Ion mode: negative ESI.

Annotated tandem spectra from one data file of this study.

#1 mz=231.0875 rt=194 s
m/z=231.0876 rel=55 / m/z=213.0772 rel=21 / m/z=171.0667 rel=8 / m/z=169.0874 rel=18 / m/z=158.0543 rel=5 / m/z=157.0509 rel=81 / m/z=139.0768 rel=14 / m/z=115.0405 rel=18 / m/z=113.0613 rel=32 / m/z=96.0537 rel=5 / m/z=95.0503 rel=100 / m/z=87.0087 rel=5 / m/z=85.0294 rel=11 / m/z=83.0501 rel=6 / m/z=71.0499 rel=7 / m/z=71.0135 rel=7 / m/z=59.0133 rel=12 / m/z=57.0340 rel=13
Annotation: Ion formula C10H15O6-; adduct and structure open. Estimated probability 1.00.
Peaks: 57.0340 = C3H5O- | 59.0133 = C2H3O2- | 71.0135 = C3H3O2- | 71.0499 = C4H7O- | 83.0501 = C5H7O- | 85.0294 = C4H5O2- | 87.0087 = C3H3O3- | 95.0503 = C6H7O- | 113.0613 = C6H9O2- | 115.0405 = C5H7O3- | 139.0768 = C8H11O2- loss of C2H4O4 | 157.0509 = C7H9O4- loss of C3H6O2 | 169.0874 = C9H13O3- loss of CH2O3 | 171.0667 = C8H11O4- loss of C2H4O2 | 213.0772 = C10H13O5- loss of H2O | 231.0876 = precursor

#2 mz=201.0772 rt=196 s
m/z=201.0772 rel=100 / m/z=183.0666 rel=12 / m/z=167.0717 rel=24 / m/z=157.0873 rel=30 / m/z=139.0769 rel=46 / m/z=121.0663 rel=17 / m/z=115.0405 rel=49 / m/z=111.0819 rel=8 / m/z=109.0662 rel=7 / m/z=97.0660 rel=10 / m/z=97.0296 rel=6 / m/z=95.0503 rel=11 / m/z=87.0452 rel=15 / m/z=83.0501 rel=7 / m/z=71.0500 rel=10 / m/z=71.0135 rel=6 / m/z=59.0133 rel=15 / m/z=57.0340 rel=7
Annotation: Ion formula C9H13O5-; adduct and structure open. Estimated probability 1.00.
Peaks: 57.0340 = C3H5O- | 59.0133 = C2H3O2- | 71.0135 = C3H3O2- | 71.0500 = C4H7O- | 83.0501 = C5H7O- | 87.0452 = C4H7O2- | 95.0503 = C6H7O- | 97.0296 = C5H5O2- | 97.0660 = C6H9O- | 109.0662 = C7H9O- loss of C2H4O4 | 111.0819 = C7H11O- loss of C2H2O4 | 115.0405 = C5H7O3- loss of C4H6O2 | 121.0663 = C8H9O- loss of CH4O4 | 139.0769 = C8H11O2- loss of CH2O3 | 157.0873 = C8H13O3- loss of CO2 | 183.0666 = C9H11O4- loss of H2O | 201.0772 = precursor

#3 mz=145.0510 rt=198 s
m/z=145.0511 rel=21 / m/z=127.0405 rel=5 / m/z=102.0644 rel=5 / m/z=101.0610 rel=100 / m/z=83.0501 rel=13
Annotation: Ion formula C6H9O4-; adduct and structure open. Likely class: Fatty Acyls. Estimated probability 1.00.
Peaks: 83.0501 = C5H7O- loss of CH2O3 | 101.0610 = C5H9O2- loss of CO2 | 127.0405 = C6H7O3- loss of H2O | 145.0511 = precursor

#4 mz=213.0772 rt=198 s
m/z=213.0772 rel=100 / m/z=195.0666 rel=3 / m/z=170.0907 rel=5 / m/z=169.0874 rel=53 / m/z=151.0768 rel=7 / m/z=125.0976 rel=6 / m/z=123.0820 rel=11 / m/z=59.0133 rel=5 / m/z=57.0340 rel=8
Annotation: Ion formula C10H13O5-; adduct and structure open. Estimated probability 1.00.
Peaks: 57.0340 = C3H5O- | 59.0133 = C2H3O2- | 123.0820 = C8H11O- loss of C2H2O4 | 125.0976 = C8H13O- loss of C2O4 | 151.0768 = C9H11O2- loss of CH2O3 | 169.0874 = C9H13O3- loss of CO2 | 195.0666 = C10H11O4- loss of H2O | 213.0772 = precursor

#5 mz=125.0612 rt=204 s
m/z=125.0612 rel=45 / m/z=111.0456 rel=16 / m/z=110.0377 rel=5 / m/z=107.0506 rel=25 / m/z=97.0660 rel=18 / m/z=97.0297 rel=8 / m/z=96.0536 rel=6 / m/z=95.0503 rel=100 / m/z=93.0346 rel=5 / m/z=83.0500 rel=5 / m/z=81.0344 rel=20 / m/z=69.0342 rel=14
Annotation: C7H9O2-; most likely C7H10O2 as [M-H]-. No structure assigned. Estimated probability 0.97.
Peaks: 69.0342 = C4H5O- loss of C3H4O | 81.0344 = C5H5O- loss of C2H4O | 83.0500 = C5H7O- loss of C2H2O | 93.0346 = C6H5O- loss of CH4O | 95.0503 = C6H7O- loss of CH2O | 97.0297 = C5H5O2- loss of C2H4 | 97.0660 = C6H9O- loss of CO | 107.0506 = C7H7O- loss of H2O | 111.0456 = C6H7O2- loss of CH2
Possible structures for C7H10O2 [M-H]- (probability): 0.07 3,4-Dimethyl-1,2-cyclopentanedione, CC1CC(=O)C(=O)C1C | 0.06 3-(hydroxymethyl)-2-methylcyclopent-2-en-1-one, CC1=C(CO)CCC1=O | 0.04 CCC1=C(O)C(=O)CC1 | 0.04 2-(hydroxymethylidene)-5-methylcyclopentan-1-one, CC1CCC(=CO)C1=O | 0.04 2-(Hydroxymethyl)-3-methylcyclopent-2-en-1-one, CC1=C(CO)C(=O)CC1 | 0.75 something else

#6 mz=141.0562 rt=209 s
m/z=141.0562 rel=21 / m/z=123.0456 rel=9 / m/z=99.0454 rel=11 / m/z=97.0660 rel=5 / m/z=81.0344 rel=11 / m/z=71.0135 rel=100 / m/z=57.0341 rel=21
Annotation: Ion formula C7H9O3-; adduct and structure open. Estimated probability 0.99.
Peaks: 57.0341 = C3H5O- loss of C4H4O2 | 71.0135 = C3H3O2- loss of C4H6O | 81.0344 = C5H5O- loss of C2H4O2 | 97.0660 = C6H9O- loss of CO2 | 99.0454 = C5H7O2- loss of C2H2O | 123.0456 = C7H7O2- loss of H2O | 141.0562 = precursor

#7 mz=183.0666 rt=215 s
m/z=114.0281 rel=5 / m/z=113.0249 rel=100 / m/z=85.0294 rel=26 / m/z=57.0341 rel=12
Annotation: Ion formula C9H11O4-; adduct and structure open. Estimated probability 0.98.
Peaks: 57.0341 = C3H5O- | 85.0294 = C4H5O2- loss of C5H6O2 | 113.0249 = C5H5O3- loss of C4H6O

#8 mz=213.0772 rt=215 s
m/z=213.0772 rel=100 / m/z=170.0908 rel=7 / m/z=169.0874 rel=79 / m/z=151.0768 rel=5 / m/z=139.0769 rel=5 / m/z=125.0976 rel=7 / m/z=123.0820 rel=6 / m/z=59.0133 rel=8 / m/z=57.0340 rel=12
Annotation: Ion formula C10H13O5-; adduct and structure open. Estimated probability 0.99.
Peaks: 57.0340 = C3H5O- | 59.0133 = C2H3O2- | 123.0820 = C8H11O- loss of C2H2O4 | 125.0976 = C8H13O- loss of C2O4 | 139.0769 = C8H11O2- loss of C2H2O3 | 151.0768 = C9H11O2- loss of CH2O3 | 169.0874 = C9H13O3- loss of CO2 | 213.0772 = precursor

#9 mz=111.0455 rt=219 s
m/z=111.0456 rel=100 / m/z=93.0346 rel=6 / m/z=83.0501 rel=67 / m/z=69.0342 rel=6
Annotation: C6H7O2-; most likely C6H8O2 as [M-H]-. No structure assigned. Estimated probability 0.94.
Peaks: 69.0342 = C4H5O- loss of C2H2O | 83.0501 = C5H7O- loss of CO | 93.0346 = C6H5O- loss of H2O | 111.0456 = precursor
Possible structures for C6H8O2 [M-H]- (probability): 0.30 1,2-Cyclohexanedione, O=C1CCCCC1=O | 0.09 3-Methyl-1,2-cyclopentanedione, CC1CCC(=O)C1=O | 0.61 something else

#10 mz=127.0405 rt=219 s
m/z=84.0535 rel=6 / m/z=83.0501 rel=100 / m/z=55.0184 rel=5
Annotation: Ion formula C6H7O3-; adduct and structure open. Estimated probability 1.00.
Peaks: 55.0184 = C3H3O- loss of C3H4O2 | 83.0501 = C5H7O- loss of CO2

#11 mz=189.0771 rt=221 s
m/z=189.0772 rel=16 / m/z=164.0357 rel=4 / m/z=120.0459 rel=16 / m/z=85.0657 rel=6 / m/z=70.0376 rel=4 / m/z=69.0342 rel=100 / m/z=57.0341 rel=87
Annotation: C8H13O5-; most likely C8H14O5 as [M-H]-. No structure assigned. Estimated probability 0.90.
Peaks: 57.0341 = C3H5O- | 69.0342 = C4H5O- | 85.0657 = C5H9O- | 189.0772 = precursor

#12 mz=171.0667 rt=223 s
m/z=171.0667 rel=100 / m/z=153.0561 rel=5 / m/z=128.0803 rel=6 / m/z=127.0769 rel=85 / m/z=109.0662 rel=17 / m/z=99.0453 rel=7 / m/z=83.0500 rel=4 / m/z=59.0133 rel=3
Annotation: Ion formula C8H11O4-; adduct and structure open. Estimated probability 0.91.
Peaks: 59.0133 = C2H3O2- | 83.0500 = C5H7O- loss of C3H4O3 | 99.0453 = C5H7O2- loss of C3H4O2 | 109.0662 = C7H9O- loss of CH2O3 | 127.0769 = C7H11O2- loss of CO2 | 153.0561 = C8H9O3- loss of H2O | 171.0667 = precursor

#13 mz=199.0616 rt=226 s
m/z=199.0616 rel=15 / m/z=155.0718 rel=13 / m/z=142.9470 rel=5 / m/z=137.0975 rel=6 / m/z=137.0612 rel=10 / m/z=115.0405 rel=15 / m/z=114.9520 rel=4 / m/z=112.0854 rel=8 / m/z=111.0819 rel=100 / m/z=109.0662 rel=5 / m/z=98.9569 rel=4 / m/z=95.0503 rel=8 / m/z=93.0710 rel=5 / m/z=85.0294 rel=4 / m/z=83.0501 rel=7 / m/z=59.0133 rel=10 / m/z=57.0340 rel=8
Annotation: Ion formula C9H11O5-; adduct and structure open. Estimated probability 1.00.
Peaks: 57.0340 = C3H5O- | 59.0133 = C2H3O2- | 83.0501 = C5H7O- | 85.0294 = C4H5O2- | 93.0710 = C7H9- | 95.0503 = C6H7O- | 109.0662 = C7H9O- loss of C2H2O4 | 111.0819 = C7H11O- loss of C2O4 | 115.0405 = C5H7O3- loss of C4H4O2 | 137.0612 = C8H9O2- loss of CH2O3 | 155.0718 = C8H11O3- loss of CO2 | 199.0616 = precursor

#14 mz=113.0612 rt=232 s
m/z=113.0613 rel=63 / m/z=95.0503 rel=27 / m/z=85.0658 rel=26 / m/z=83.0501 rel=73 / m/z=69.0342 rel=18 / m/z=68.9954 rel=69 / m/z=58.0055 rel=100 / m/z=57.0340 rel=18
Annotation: Ion formula C6H9O2-; adduct and structure open. Estimated probability 0.94.
Peaks: 57.0340 = C3H5O- loss of C3H4O | 69.0342 = C4H5O- loss of C2H4O | 83.0501 = C5H7O- loss of CH2O | 85.0658 = C5H9O- loss of CO | 95.0503 = C6H7O- loss of H2O | 113.0613 = precursor

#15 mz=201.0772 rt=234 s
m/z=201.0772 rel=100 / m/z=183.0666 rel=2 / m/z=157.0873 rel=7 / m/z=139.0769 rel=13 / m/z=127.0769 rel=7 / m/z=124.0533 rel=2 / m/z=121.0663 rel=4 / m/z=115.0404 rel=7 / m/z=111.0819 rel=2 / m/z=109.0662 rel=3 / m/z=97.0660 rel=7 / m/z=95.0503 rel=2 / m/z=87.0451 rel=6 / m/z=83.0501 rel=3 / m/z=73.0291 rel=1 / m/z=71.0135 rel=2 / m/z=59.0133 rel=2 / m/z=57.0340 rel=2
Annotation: Ion formula C9H13O5-; adduct and structure open. Estimated probability 1.00.
Peaks: 57.0340 = C3H5O- | 59.0133 = C2H3O2- | 71.0135 = C3H3O2- | 73.0291 = C3H5O2- | 83.0501 = C5H7O- | 87.0451 = C4H7O2- | 95.0503 = C6H7O- | 97.0660 = C6H9O- | 109.0662 = C7H9O- loss of C2H4O4 | 111.0819 = C7H11O- loss of C2H2O4 | 115.0404 = C5H7O3- loss of C4H6O2 | 121.0663 = C8H9O- loss of CH4O4 | 124.0533 = C7H8O2-• | 127.0769 = C7H11O2- loss of C2H2O3 | 139.0769 = C8H11O2- loss of CH2O3 | 157.0873 = C8H13O3- loss of CO2 | 183.0666 = C9H11O4- loss of H2O | 201.0772 = precursor

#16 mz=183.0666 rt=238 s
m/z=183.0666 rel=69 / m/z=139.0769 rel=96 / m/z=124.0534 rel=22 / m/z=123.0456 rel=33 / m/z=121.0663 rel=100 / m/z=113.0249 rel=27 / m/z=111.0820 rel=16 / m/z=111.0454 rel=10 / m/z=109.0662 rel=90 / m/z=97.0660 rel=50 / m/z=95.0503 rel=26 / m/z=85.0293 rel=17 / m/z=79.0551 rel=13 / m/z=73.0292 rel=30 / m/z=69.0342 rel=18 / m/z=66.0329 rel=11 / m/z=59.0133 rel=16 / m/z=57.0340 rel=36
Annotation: Ion formula C9H11O4-; adduct and structure open. Estimated probability 0.99.
Peaks: 57.0340 = C3H5O- | 59.0133 = C2H3O2- | 69.0342 = C4H5O- | 73.0292 = C3H5O2- | 79.0551 = C6H7- | 85.0293 = C4H5O2- loss of C5H6O2 | 95.0503 = C6H7O- loss of C3H4O3 | 97.0660 = C6H9O- loss of C3H2O3 | 109.0662 = C7H9O- loss of C2H2O3 | 111.0454 = C6H7O2- loss of C3H4O2 | 111.0820 = C7H11O- loss of C2O3 | 113.0249 = C5H5O3- loss of C4H6O | 121.0663 = C8H9O- loss of CH2O3 | 123.0456 = C7H7O2- loss of C2H4O2 | 124.0534 = C7H8O2-• | 139.0769 = C8H11O2- loss of CO2 | 183.0666 = precursor

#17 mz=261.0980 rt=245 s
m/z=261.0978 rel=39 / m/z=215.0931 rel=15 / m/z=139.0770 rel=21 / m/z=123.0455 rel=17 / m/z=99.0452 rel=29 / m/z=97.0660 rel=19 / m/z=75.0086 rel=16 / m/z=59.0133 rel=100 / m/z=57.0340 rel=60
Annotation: Ion formula C11H17O7-; adduct and structure open. Estimated probability 0.95.
Peaks: 57.0340 = C3H5O- | 59.0133 = C2H3O2- | 75.0086 = C2H3O3- | 97.0660 = C6H9O- | 99.0452 = C5H7O2- | 123.0455 = C7H7O2- | 139.0770 = C8H11O2- | 215.0931 = C10H15O5- loss of CH2O2 | 261.0978 = precursor

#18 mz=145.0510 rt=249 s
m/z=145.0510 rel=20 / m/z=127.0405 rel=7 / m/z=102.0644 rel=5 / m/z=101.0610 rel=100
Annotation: Ion formula C6H9O4-; adduct and structure open. Likely class: Fatty Acyls. Estimated probability 1.00.
Peaks: 101.0610 = C5H9O2- loss of CO2 | 127.0405 = C6H7O3- loss of H2O | 145.0510 = precursor

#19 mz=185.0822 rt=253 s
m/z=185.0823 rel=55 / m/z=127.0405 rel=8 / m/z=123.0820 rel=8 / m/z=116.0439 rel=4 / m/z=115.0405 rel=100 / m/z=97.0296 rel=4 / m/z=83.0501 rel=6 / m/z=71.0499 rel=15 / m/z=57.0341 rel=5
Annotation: Ion formula C9H13O4-; adduct and structure open. Likely class: Keto acids and derivatives. Estimated probability 1.00.
Peaks: 57.0341 = C3H5O- | 71.0499 = C4H7O- | 83.0501 = C5H7O- | 97.0296 = C5H5O2- loss of C4H8O2 | 115.0405 = C5H7O3- loss of C4H6O | 123.0820 = C8H11O- loss of CH2O3 | 127.0405 = C6H7O3- loss of C3H6O | 185.0823 = precursor

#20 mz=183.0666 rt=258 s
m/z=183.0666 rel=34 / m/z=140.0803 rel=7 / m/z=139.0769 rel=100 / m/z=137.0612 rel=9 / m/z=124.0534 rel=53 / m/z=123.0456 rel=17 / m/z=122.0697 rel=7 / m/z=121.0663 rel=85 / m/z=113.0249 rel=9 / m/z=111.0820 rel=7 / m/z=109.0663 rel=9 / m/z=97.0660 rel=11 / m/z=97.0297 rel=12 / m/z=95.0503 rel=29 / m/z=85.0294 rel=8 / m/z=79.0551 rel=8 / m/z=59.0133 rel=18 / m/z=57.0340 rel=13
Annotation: Ion formula C9H11O4-; adduct and structure open. Estimated probability 0.99.
Peaks: 57.0340 = C3H5O- | 59.0133 = C2H3O2- | 79.0551 = C6H7- | 85.0294 = C4H5O2- loss of C5H6O2 | 95.0503 = C6H7O- loss of C3H4O3 | 97.0297 = C5H5O2- loss of C4H6O2 | 97.0660 = C6H9O- loss of C3H2O3 | 109.0663 = C7H9O- loss of C2H2O3 | 111.0820 = C7H11O- loss of C2O3 | 113.0249 = C5H5O3- loss of C4H6O | 121.0663 = C8H9O- loss of CH2O3 | 123.0456 = C7H7O2- loss of C2H4O2 | 124.0534 = C7H8O2-• | 137.0612 = C8H9O2- loss of CH2O2 | 139.0769 = C8H11O2- loss of CO2 | 183.0666 = precursor
